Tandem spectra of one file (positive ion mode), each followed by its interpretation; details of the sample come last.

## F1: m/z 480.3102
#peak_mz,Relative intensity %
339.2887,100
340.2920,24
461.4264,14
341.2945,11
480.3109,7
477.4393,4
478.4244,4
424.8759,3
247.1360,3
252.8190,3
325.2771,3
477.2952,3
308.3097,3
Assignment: Composition C23H47NO7P+; not identified further. Class: Glycerophospholipids. Estimated probability 0.94. Observed at 14.3 min.

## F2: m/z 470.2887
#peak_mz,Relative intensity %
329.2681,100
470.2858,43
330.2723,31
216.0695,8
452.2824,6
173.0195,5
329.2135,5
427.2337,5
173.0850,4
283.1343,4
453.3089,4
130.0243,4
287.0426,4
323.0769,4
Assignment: Composition C21H45NO8P+; not identified further. Class: Glycerophospholipids. Estimated probability 0.97. Observed at 13.0 min.

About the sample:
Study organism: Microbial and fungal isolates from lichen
Acquired on: maXis
Study design: Microbial isolates (bacteria, fungi, cyanobacteria) were cultured from a Peltigera hymenina lichen on different agar media and extracted for LC-MS/MS. The data were co-networked with lichen scrape spectra to assign molecules to producer microbes.
This injection: material: agar culture extract
Title: Lichen isolates
MassIVE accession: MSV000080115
